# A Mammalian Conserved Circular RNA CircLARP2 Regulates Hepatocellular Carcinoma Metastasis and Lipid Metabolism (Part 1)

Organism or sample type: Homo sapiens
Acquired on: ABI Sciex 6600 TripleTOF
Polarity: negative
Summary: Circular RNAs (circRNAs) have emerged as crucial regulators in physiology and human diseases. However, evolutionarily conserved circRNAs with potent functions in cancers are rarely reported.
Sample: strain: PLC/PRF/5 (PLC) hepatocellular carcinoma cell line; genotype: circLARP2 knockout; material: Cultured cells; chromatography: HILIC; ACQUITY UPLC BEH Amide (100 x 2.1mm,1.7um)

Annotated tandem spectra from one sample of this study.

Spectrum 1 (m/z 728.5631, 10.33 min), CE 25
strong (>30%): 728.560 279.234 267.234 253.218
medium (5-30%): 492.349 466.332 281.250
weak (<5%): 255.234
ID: C41H79NO7P-; most likely C41H80NO7P as [M-H]-. No structure assigned. Class: Glycerophospholipids. Estimated probability 0.96.
Annotated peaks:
  253.218: C16H29O2-
  255.234: C16H31O2-
  267.234: C17H31O2-
  279.234: C18H31O2-
  281.250: C18H33O2-
  466.332: C23H49NO6P-
  728.560: C41H79NO7P- (precursor)

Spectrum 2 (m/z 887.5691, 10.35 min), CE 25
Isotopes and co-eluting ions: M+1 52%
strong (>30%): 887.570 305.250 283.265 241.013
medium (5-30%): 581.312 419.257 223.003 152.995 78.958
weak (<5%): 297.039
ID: [M-H]- of PI 18:0_20:3, C47H85O13P (rule-based lipid annotation).
Annotated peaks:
  152.995: C3H6O5P-
  223.003: C6H8O7P-
  241.013: C6H10O8P-
  283.265: C18H35O2-
  297.039: C9H14O9P-
  305.250: C20H33O2-
  419.257: C21H40O6P-
  581.312: C27H50O11P-
  887.570: C47H84O13P- (precursor)

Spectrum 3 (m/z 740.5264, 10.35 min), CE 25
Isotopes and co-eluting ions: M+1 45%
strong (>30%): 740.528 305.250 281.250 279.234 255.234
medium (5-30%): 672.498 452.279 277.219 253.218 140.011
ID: Lipid: PE 36:3 (C41H76NO8P, [M-H]-). Sum composition; the individual chains are not resolved.
Annotated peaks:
  253.218: C16H29O2-
  255.234: C16H31O2-
  277.219: C18H29O2-
  279.234: C18H31O2-
  281.250: C18H33O2-
  305.250: C20H33O2-
  452.279: C21H43NO7P-
  672.498: C37H71NO7P- (C4H4O lost)
  740.528: C41H75NO8P- (precursor)

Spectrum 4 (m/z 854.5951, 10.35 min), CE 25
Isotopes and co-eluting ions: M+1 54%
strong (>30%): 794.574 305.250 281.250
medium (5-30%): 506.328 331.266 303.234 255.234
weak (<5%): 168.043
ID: [M+HCOO]- of PC 18:1_20:3, C46H84NO8P (rule-based lipid annotation).
Annotated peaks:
  168.043: C4H11NO4P-
  255.234: C16H31O2-
  281.250: C18H33O2-
  303.234: C20H31O2-
  305.250: C20H33O2-
  331.266: C22H35O2-
  506.328: C25H49NO7P-
  794.574: C45H81NO8P- (C2H4O2 lost)

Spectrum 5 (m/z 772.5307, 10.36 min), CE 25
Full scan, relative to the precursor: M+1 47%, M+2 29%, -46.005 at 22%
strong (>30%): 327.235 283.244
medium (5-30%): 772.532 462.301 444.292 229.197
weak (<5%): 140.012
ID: The ion is C45H75NO7P-. Class: Glycerophospholipids. Estimated probability 1.00.
Annotated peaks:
  140.012: C2H7NO4P-
  229.197: C17H25-
  283.244: C21H31-
  327.235: C22H31O2-
  772.532: C45H75NO7P- (precursor)

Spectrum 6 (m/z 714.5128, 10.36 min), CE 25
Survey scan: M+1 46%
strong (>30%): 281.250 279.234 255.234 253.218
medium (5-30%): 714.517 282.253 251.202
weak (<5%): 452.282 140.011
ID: Level 3: PE 34:2 | C39H74NO8P | [M-H]-.
Annotated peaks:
  140.011: C2H7NO4P-
  251.202: C16H27O2-
  253.218: C16H29O2-
  255.234: C16H31O2-
  279.234: C18H31O2-
  281.250: C18H33O2-
  714.517: C39H73NO8P- (precursor)

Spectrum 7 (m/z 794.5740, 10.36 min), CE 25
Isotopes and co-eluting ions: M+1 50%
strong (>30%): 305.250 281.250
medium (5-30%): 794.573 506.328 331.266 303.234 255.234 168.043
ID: The ion is C45H81NO8P-. Class: Glycerophospholipids. Estimated probability 1.00.
Annotated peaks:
  168.043: C4H11NO4P-
  255.234: C16H31O2-
  281.250: C18H33O2-
  303.234: C20H31O2-
  305.250: C20H33O2-
  506.328: C25H49NO7P-
  794.573: C45H81NO8P- (precursor)

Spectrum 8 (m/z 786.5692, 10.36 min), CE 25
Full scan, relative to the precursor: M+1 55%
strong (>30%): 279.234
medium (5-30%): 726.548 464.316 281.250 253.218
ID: Lipid PC O-34:3 (C42H80NO7P, [M+HCOO]-); chains and positions are not fixed. Estimated probability 0.97.
Annotated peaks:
  253.218: C16H29O2-
  279.234: C18H31O2-
  281.250: C18H33O2-
  464.316: C23H47NO6P-
  726.548: C41H77NO7P- (C2H4O2 lost)

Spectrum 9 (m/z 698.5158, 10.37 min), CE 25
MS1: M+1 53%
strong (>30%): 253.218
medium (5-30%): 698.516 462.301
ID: Lipid PE O-34:3 (C39H74NO7P, [M-H]-); chains and positions are not fixed. Estimated probability 0.99.
Annotated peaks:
  253.218: C16H29O2-
  462.301: C23H45NO6P-
  698.516: C39H73NO7P- (precursor)

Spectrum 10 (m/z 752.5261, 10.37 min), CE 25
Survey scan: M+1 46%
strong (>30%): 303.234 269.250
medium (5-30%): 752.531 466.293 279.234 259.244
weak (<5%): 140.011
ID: Level 3: PE 17:0_20:4 | C42H76NO8P | [M-H]-. Double-bond positions are not determined.
Annotated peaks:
  140.011: C2H7NO4P-
  259.244: C19H31-
  269.250: C17H33O2-
  279.234: C18H31O2-
  303.234: C20H31O2-
  752.531: C42H75NO8P- (precursor)

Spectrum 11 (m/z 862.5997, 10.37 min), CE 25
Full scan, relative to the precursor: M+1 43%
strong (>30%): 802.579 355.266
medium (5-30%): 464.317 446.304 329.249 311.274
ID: C49H85NO9P-; most likely C48H84NO7P as [M+HCOO]-. No structure assigned. Estimated probability 0.93.
Annotated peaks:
  329.249: C22H33O2-
  355.266: C24H35O2-
  802.579: C47H81NO7P- (C2H4O2 lost)

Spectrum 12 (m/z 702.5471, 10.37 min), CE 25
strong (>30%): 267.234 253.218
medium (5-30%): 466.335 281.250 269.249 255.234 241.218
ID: Lipid PC O-31:1 (C39H78NO7P, [M-H]-); chains and positions are not fixed. Estimated probability 0.95.
Annotated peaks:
  241.218: C15H29O2-
  253.218: C16H29O2-
  255.234: C16H31O2-
  267.234: C17H31O2-
  269.249: C17H33O2-
  281.250: C18H33O2-

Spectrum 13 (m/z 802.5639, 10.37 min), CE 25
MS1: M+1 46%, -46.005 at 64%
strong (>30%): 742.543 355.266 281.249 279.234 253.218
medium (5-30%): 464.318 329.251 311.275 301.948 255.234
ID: Fragments are those of a phosphatidylcholine. Mass fits PC 34:2, C42H80NO8P, as [M+HCOO]-. Sum composition; the individual chains are not resolved.
Annotated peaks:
  253.218: C16H29O2-
  255.234: C16H31O2-
  279.234: C18H31O2-
  281.249: C18H33O2-
  311.275: C23H35-
  355.266: C24H35O2-
  742.543: C41H77NO8P- (C2H4O2 lost)

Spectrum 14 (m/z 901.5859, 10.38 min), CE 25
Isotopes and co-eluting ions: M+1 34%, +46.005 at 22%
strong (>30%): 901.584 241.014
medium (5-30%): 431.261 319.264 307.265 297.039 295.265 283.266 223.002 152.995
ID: Lipid: PI 39:3 (C48H87O13P, [M-H]-).
Annotated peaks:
  152.995: C3H6O5P-
  223.002: C6H8O7P-
  241.014: C6H10O8P-
  283.266: C18H35O2-
  295.265: C19H35O2-
  297.039: C9H14O9P-
  307.265: C20H35O2-
  431.261: C29H35O3-
  901.584: C48H86O13P- (precursor)

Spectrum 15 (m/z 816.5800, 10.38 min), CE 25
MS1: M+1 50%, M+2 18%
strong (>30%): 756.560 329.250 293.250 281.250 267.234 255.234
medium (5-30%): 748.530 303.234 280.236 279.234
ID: Fragments are those of a phosphatidylcholine. Mass fits PC 35:2, C43H82NO8P, as [M+HCOO]-.
Annotated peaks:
  255.234: C16H31O2-
  267.234: C17H31O2-
  279.234: C18H31O2-
  281.250: C18H33O2-
  293.250: C19H33O2-
  303.234: C20H31O2-
  329.250: C22H33O2-
  748.530: C43H75NO7P- (CH8O3 lost)

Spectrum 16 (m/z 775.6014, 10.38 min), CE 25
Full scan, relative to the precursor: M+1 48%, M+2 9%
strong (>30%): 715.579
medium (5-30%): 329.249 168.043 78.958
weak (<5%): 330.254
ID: Level 3: SM 36:1;O2 | C41H83N2O6P | [M+HCOO]-. Sum composition; the individual chains are not resolved.
Annotated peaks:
  168.043: C4H11NO4P-
  329.249: C22H33O2-
  715.579: C40H80N2O6P- (C2H4O2 lost)

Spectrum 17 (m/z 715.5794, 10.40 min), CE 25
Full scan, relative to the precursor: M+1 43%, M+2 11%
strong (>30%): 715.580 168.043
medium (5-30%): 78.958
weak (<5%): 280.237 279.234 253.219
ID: C40H80N2O6P-; most likely C40H81N2O6P as [M-H]-. No structure assigned. Estimated probability 0.96.
Annotated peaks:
  168.043: C4H11NO4P-
  253.219: C16H29O2-
  279.234: C18H31O2-
  715.580: C40H80N2O6P- (precursor)

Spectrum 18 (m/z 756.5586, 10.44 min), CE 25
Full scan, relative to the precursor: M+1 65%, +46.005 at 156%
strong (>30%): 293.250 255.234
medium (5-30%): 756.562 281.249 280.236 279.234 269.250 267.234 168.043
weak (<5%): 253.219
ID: The ion is C42H79NO8P-. Estimated probability 0.99.
Annotated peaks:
  168.043: C4H11NO4P-
  255.234: C16H31O2-
  267.234: C17H31O2-
  269.250: C17H33O2-
  279.234: C18H31O2-
  281.249: C18H33O2-
  293.250: C19H33O2-
  756.562: C42H79NO8P- (precursor)

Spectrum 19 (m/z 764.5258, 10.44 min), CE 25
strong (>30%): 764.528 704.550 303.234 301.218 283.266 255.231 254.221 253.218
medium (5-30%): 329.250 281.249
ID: C43H75NO8P-; most likely C43H76NO8P as [M-H]-. No structure assigned. Class: Glycerophospholipids. Estimated probability 0.98.
Annotated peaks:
  253.218: C16H29O2-
  281.249: C18H33O2-
  283.266: C18H35O2-
  301.218: C20H29O2-
  303.234: C20H31O2-
  329.250: C22H33O2-
  764.528: C43H75NO8P- (precursor)

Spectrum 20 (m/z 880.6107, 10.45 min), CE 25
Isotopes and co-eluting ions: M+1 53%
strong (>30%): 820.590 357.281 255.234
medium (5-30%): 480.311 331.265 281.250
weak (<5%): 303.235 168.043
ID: Lipid: PC 16:0_24:5 (C48H86NO8P, [M+HCOO]-). Double-bond positions are not determined.
Annotated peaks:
  168.043: C4H11NO4P-
  255.234: C16H31O2-
  281.250: C18H33O2-
  331.265: C22H35O2-
  357.281: C24H37O2-
  480.311: C23H47NO7P-
  820.590: C47H83NO8P- (C2H4O2 lost)

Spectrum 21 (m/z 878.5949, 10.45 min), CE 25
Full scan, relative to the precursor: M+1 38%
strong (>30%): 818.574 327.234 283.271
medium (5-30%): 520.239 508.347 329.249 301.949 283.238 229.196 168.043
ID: The ion is C49H85NO10P-. Class: Glycerophospholipids. Estimated probability 1.00.
Annotated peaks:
  168.043: C4H11NO4P-
  229.196: C17H25-
  327.234: C22H31O2-
  329.249: C22H33O2-
  818.574: C47H81NO8P- (C2H4O2 lost)

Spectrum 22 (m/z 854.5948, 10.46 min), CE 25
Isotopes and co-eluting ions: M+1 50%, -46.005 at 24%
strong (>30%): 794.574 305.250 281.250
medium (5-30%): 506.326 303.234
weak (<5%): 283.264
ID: Fragments are those of a phosphatidylcholine. Mass fits PC 18:1_20:3, C46H84NO8P, as [M+HCOO]-.
Annotated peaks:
  281.250: C18H33O2-
  303.234: C20H31O2-
  305.250: C20H33O2-
  506.326: C25H49NO7P-
  794.574: C45H81NO8P- (C2H4O2 lost)

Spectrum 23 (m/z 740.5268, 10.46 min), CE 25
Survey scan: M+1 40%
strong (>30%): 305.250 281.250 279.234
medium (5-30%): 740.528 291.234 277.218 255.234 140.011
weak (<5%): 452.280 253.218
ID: Lipid: PE 36:3 (C41H76NO8P, [M-H]-).
Annotated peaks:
  140.011: C2H7NO4P-
  253.218: C16H29O2-
  255.234: C16H31O2-
  277.218: C18H29O2-
  279.234: C18H31O2-
  281.250: C18H33O2-
  291.234: C19H31O2-
  305.250: C20H33O2-
  452.280: C21H43NO7P-
  740.528: C41H75NO8P- (precursor)

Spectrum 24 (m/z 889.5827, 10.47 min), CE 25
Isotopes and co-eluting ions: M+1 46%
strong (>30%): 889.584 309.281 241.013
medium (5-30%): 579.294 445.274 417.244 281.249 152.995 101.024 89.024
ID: Lipid: PI 18:1_20:1 (C47H87O13P, [M-H]-). Chain lengths come from the fragments; sn-positions and double-bond positions are open.
Annotated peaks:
  152.995: C3H6O5P-
  241.013: C6H10O8P-
  281.249: C18H33O2-
  309.281: C20H37O2-
  417.244: C28H33O3-
  445.274: C23H42O6P-
  579.294: C27H48O11P-
  889.584: C47H86O13P- (precursor)

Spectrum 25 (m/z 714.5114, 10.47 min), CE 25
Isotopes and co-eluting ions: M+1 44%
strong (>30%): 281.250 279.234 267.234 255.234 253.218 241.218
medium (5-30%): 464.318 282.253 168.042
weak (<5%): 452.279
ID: C39H73NO8P-; most likely C39H74NO8P as [M-H]-. No structure assigned. Class: Glycerophospholipids. Estimated probability 0.98.
Annotated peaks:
  168.042: C8H8O4-•
  241.218: C15H29O2-
  253.218: C16H29O2-
  255.234: C16H31O2-
  267.234: C17H31O2-
  279.234: C18H31O2-
  281.250: C18H33O2-
  452.279: C21H43NO7P-

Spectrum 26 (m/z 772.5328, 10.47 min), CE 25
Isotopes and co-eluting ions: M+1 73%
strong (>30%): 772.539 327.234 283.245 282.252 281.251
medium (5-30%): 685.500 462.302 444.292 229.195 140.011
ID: C45H75NO7P-; most likely C45H76NO7P as [M-H]-. No structure assigned. Estimated probability 0.94.
Annotated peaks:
  283.245: C21H31-
  327.234: C22H31O2-
  462.302: C30H40NO3-
  685.500: C42H70O5P- (C3H5NO2 lost)
  772.539: C45H75NO7P- (precursor)

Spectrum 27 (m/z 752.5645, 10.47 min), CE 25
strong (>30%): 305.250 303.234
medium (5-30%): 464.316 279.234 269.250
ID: C43H79NO7P-; most likely C43H80NO7P as [M-H]-. No structure assigned. Class: Glycerophospholipids. Estimated probability 0.94.
Annotated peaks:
  269.250: C17H33O2-
  279.234: C18H31O2-
  303.234: C20H31O2-
  305.250: C20H33O2-
  464.316: C23H47NO6P-

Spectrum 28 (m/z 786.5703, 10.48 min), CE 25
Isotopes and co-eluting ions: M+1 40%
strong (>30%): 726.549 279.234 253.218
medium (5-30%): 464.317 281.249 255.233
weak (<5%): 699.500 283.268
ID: C43H81NO9P-; most likely C42H80NO7P as [M+HCOO]-. No structure assigned. Class: Glycerophospholipids. Estimated probability 0.96.
Annotated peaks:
  253.218: C16H29O2-
  255.233: C16H31O2-
  279.234: C18H31O2-
  281.249: C18H33O2-
  464.317: C23H47NO6P-
  699.500: C39H72O8P- (C4H9NO lost)

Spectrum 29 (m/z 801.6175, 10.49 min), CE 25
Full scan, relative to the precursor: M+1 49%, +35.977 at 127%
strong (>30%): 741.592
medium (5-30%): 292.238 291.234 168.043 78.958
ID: SM 38:2;O2, C43H85N2O6P, [M+HCOO]-; sphingomyelin by its class-specific fragments. Sum composition; the individual chains are not resolved.
Annotated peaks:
  78.958: O3P-
  168.043: C4H11NO4P-
  291.234: C19H31O2-
  741.592: C42H82N2O6P- (C2H4O2 lost)

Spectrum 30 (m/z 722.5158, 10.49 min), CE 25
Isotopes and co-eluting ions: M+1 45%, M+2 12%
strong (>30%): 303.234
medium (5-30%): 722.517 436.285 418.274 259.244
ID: The ion is C41H73NO7P-. Class: Glycerophospholipids. Estimated probability 1.00.
Annotated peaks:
  259.244: C19H31-
  303.234: C20H31O2-
  418.274: C21H41NO5P-
  436.285: C21H43NO6P-
  722.517: C41H73NO7P- (precursor)

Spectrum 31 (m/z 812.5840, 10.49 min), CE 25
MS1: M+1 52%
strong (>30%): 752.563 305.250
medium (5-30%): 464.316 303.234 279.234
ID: C45H83NO9P-; most likely C44H82NO7P as [M+HCOO]-. No structure assigned. Class: Glycerophospholipids. Estimated probability 0.97.
Annotated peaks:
  279.234: C18H31O2-
  303.234: C20H31O2-
  305.250: C20H33O2-
  464.316: C23H47NO6P-
  752.563: C43H79NO7P- (C2H4O2 lost)

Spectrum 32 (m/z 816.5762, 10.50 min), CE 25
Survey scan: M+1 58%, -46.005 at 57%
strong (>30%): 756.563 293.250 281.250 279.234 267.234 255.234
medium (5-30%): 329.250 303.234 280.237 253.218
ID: The ion is C44H83NO10P-. Class: Glycerophospholipids. Estimated probability 0.99.
Annotated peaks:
  253.218: C16H29O2-
  255.234: C16H31O2-
  267.234: C17H31O2-
  279.234: C18H31O2-
  281.250: C18H33O2-
  293.250: C19H33O2-
  303.234: C20H31O2-
  329.250: C22H33O2-

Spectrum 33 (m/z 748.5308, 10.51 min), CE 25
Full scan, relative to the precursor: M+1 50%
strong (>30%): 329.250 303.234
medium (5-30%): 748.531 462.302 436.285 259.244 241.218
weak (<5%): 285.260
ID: C43H75NO7P-; most likely C43H76NO7P as [M-H]-. No structure assigned. Class: Glycerophospholipids. Estimated probability 1.00.
Annotated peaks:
  241.218: C15H29O2-
  259.244: C19H31-
  285.260: C21H33-
  303.234: C20H31O2-
  329.250: C22H33O2-
  436.285: C21H43NO6P-
  748.531: C43H75NO7P- (precursor)

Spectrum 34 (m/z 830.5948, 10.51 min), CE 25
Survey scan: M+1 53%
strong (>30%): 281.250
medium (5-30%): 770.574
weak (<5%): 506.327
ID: [M+HCOO]- of PC 18:1_18:1, C44H84NO8P (rule-based lipid annotation). Chain lengths come from the fragments; sn-positions and double-bond positions are open.
Annotated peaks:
  281.250: C18H33O2-
  506.327: C25H49NO7P-
  770.574: C43H81NO8P- (C2H4O2 lost)

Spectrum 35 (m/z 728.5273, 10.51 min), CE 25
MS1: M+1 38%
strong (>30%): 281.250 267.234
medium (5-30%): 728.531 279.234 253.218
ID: Lipid: PE 17:1_18:1 (C40H76NO8P, [M-H]-).
Annotated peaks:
  253.218: C16H29O2-
  267.234: C17H31O2-
  279.234: C18H31O2-
  281.250: C18H33O2-
  728.531: C40H75NO8P- (precursor)

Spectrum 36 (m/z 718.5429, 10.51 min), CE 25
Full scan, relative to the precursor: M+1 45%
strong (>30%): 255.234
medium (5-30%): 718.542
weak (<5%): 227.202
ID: The ion is C39H77NO8P-. Class: Glycerophospholipids. Estimated probability 1.00.
Annotated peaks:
  227.202: C14H27O2-
  255.234: C16H31O2-
  718.542: C39H77NO8P- (precursor)

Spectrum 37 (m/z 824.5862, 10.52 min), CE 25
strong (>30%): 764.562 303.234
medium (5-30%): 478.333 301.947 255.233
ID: C46H83NO9P-; most likely C45H82NO7P as [M+HCOO]-. No structure assigned. Estimated probability 0.95.
Annotated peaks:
  303.234: C20H31O2-
  478.333: C24H49NO6P-
  764.562: C44H79NO7P- (C2H4O2 lost)

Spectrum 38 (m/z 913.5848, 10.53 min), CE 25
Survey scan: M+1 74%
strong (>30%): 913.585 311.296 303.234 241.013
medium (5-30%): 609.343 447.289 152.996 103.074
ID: Head-group and chain ions give phosphatidylinositol: PI 20:0_20:4, C49H87O13P, [M-H]-.
Annotated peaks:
  152.996: C3H6O5P-
  241.013: C6H10O8P-
  303.234: C20H31O2-
  311.296: C20H39O2-
  447.289: C23H44O6P-
  609.343: C29H54O11P-
  913.585: C49H86O13P- (precursor)
